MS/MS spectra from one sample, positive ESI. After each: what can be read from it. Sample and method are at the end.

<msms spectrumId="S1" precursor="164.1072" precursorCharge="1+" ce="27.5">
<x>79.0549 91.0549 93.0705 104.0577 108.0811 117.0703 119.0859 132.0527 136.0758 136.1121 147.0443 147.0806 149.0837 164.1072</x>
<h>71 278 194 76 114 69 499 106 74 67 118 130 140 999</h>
<ann>"C6H7+ (loss of C4H7NO)" "C7H7+ (loss of C3H7NO)" "C7H9+ (loss of C3H5NO)" "" "C7H10N+ (loss of C3H4O)" "C9H9+ (loss of CH5NO)" "C9H11+ (loss of CH3NO)" "" "C8H10NO+ (loss of C2H4)" "C9H14N+ (loss of CO)" "" "C10H11O+ (loss of NH3)" "C9H11NO+•" "C10H14NO+ precursor"</ann>
</msms>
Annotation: Ion C10H14NO+, likely [M+H]+ of C10H13NO; structure open. Estimated probability 0.82.

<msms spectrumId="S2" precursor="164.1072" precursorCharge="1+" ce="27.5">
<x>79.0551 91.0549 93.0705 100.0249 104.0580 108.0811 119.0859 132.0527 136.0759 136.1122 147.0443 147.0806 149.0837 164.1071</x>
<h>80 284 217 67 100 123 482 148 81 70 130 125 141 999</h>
<ann>"C6H7+ (loss of C4H7NO)" "C7H7+ (loss of C3H7NO)" "C7H9+ (loss of C3H5NO)" "" "" "C7H10N+ (loss of C3H4O)" "C9H11+ (loss of CH3NO)" "" "C8H10NO+ (loss of C2H4)" "C9H14N+ (loss of CO)" "" "C10H11O+ (loss of NH3)" "C9H11NO+•" "C10H14NO+ precursor"</ann>
</msms>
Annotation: Ion C10H14NO+, likely [M+H]+ of C10H13NO; structure open. Estimated probability 0.82.

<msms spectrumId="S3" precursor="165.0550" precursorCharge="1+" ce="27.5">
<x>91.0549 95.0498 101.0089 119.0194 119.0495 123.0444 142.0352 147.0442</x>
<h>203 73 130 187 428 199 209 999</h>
<ann>"C7H7+ (loss of C2H2O3)" "C6H7O+ (loss of C3H2O2)" "" "" "C8H7O+ (loss of CH2O2)" "C7H7O2+ (loss of C2H2O)" "" "C9H7O2+ (loss of H2O)"</ann>
</msms>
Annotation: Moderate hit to p-coumaric acid, O=C(O)C=Cc1ccc(O)cc1; C9H8O3 as [M+H]+. The formula is firmer than the structure. The spectrum does not separate it from 3-hydroxycinnamic acid (O=C(O)C=Cc1cccc(O)c1). Class: Phenylpropanoids and polyketides > Cinnamic acids and derivatives.

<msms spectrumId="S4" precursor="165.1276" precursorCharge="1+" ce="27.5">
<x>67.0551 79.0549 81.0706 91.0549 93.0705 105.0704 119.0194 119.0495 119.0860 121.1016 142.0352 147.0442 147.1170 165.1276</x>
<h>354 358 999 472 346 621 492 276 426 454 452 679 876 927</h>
<ann>"C5H7+ (loss of C6H10O)" "C6H7+ (loss of C5H10O)" "C6H9+ (loss of C5H8O)" "C7H7+ (loss of C4H10O)" "C7H9+ (loss of C4H8O)" "C8H9+ (loss of C3H8O)" "" "" "C9H11+ (loss of C2H6O)" "C9H13+ (loss of C2H4O)" "" "" "C11H15+ (loss of H2O)" "C11H17O+ precursor"</ann>
</msms>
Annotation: Ion formula C11H17O+; adduct and structure open. Estimated probability 1.00.
Chance of each structure for C11H16O [M+H]+: 16% Jasmone, CCC=CCC1=C(C)CCC1=O; 84% not listed

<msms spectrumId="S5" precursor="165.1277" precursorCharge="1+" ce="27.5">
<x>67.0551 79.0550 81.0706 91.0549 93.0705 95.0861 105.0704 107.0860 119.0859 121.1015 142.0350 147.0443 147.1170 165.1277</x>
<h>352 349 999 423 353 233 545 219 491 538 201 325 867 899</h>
<ann>"C5H7+ (loss of C6H10O)" "C6H7+ (loss of C5H10O)" "C6H9+ (loss of C5H8O)" "C7H7+ (loss of C4H10O)" "C7H9+ (loss of C4H8O)" "C7H11+ (loss of C4H6O)" "C8H9+ (loss of C3H8O)" "C8H11+ (loss of C3H6O)" "C9H11+ (loss of C2H6O)" "C9H13+ (loss of C2H4O)" "" "" "C11H15+ (loss of H2O)" "C11H17O+ precursor"</ann>
</msms>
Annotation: Ion formula C11H17O+; adduct and structure open. Class: Organooxygen compounds. Estimated probability 1.00.

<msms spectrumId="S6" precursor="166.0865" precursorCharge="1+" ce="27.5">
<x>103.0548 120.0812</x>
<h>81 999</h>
<ann>"C8H7+ (loss of CH5NO2)" "C8H10N+ (loss of CH2O2)"</ann>
</msms>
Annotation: C9H11NO2, seen as [M+H]+. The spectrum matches Phenylalanine, NC(Cc1ccccc1)C(=O)O (MSI level 2). Regioisomers cannot be ruled out by MS2.

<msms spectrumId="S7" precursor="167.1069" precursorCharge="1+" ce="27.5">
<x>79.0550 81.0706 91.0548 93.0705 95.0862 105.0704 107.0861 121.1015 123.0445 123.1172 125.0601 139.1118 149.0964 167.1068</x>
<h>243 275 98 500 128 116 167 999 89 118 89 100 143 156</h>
<ann>"C6H7+ (loss of C4H8O2)" "C6H9+ (loss of C4H6O2)" "C7H7+ (loss of C3H8O2)" "C7H9+ (loss of C3H6O2)" "C7H11+ (loss of C3H4O2)" "C8H9+ (loss of C2H6O2)" "C8H11+ (loss of C2H4O2)" "C9H13+ (loss of CH2O2)" "C7H7O2+ (loss of C3H8)" "C9H15+ (loss of CO2)" "C7H9O2+ (loss of C3H6)" "C9H15O+ (loss of CO)" "C10H13O+ (loss of H2O)" "C10H15O2+ precursor"</ann>
</msms>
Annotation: Ion C10H15O2+, likely [M+H]+ of C10H14O2; structure open. Estimated probability 0.95.
Chance of each structure for C10H14O2 [M+H]+: 8% Nepetalactone, CC1=COC(=O)C2C(C)CCC12; 8% 3-propan-2-ylidene-5-prop-1-en-2-yloxolan-2-one, C=C(C)C1CC(=C(C)C)C(=O)O1; 4% Mintlactone, CC1=C2CCC(C)CC2OC1=O; 4% 2,4-dimethyl-3-(2-methylprop-1-enyl)-2H-furan-5-one, CC(C)=CC1=C(C)C(=O)OC1C; 76% not listed

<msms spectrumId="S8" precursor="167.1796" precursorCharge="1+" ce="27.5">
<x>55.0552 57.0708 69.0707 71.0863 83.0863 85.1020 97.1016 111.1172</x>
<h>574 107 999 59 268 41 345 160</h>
<ann>"C4H7+ (loss of C8H16)" "C4H9+ (loss of C8H14)" "C5H9+ (loss of C7H14)" "C5H11+ (loss of C7H12)" "C6H11+ (loss of C6H12)" "C6H13+ (loss of C6H10)" "C7H13+ (loss of C5H10)" "C8H15+ (loss of C4H8)"</ann>
</msms>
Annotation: Ion formula C12H23+; adduct and structure open. Estimated probability 0.99.

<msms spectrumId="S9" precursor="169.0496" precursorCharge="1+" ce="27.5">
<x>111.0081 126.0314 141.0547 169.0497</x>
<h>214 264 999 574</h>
<ann>"C5H3O3+ (loss of C3H6O)" "C6H6O3+•" "C7H9O3+ (loss of CO)" "C8H9O4+ precursor"</ann>
</msms>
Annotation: Ion formula C8H9O4+; adduct and structure open. Class: Organooxygen compounds. Estimated probability 1.00.

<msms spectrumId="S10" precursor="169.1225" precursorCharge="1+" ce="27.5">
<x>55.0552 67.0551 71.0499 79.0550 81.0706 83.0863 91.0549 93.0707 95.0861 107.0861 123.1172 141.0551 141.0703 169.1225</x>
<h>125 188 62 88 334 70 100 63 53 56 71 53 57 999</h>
<ann>"C4H7+ (loss of C6H10O2)" "C5H7+ (loss of C5H10O2)" "C4H7O+ (loss of C6H10O)" "C6H7+ (loss of C4H10O2)" "C6H9+ (loss of C4H8O2)" "C6H11+ (loss of C4H6O2)" "C7H7+ (loss of C3H10O2)" "C7H9+ (loss of C3H8O2)" "C7H11+ (loss of C3H6O2)" "C8H11+ (loss of C2H6O2)" "C9H15+ (loss of CH2O2)" "" "" "C10H17O2+ precursor"</ann>
</msms>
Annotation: Ion formula C10H17O2+; adduct and structure open. Estimated probability 1.00.

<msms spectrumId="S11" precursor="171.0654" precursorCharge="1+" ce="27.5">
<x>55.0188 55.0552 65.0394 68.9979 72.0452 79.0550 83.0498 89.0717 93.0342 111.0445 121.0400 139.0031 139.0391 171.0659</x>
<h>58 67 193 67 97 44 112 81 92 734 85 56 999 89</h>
<ann>"" "" "C5H5+ (loss of C3H6O4)" "" "" "C6H7+ (loss of C2H4O4)" "C5H7O+ (loss of C3H4O3)" "" "C6H5O+ (loss of C2H6O3)" "C6H7O2+ (loss of C2H4O2)" "" "" "C7H7O3+ (loss of CH4O)" "C8H11O4+ precursor"</ann>
</msms>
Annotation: Level 3: related to the [M+H]+ ion of 2,6-Dimethoxy-4-methylphenol, COc1cc(C)cc(OC)c1O, with +O -CH2 (+1.9793 Da). Likely C8H10O4, observed as [M+H]+. The link is tentative.

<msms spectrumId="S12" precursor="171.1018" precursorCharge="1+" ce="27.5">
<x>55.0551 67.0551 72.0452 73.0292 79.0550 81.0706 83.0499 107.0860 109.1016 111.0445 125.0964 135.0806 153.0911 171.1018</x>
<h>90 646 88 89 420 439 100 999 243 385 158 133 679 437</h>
<ann>"C4H7+ (loss of C5H8O3)" "C5H7+ (loss of C4H8O3)" "" "C3H5O2+ (loss of C6H10O)" "C6H7+ (loss of C3H8O3)" "C6H9+ (loss of C3H6O3)" "C5H7O+ (loss of C4H8O2)" "C8H11+ (loss of CH2O2 + H2O)" "C8H13+ (loss of CH2O3)" "C6H7O2+ (loss of C3H8O)" "C8H13O+ (loss of CH2O2)" "C9H11O+ (loss of 2 H2O)" "C9H13O2+ (loss of H2O)" "C9H15O3+ precursor"</ann>
</msms>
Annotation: Ion C9H15O3+, likely [M+H]+ of C9H14O3; structure open. Estimated probability 0.98.
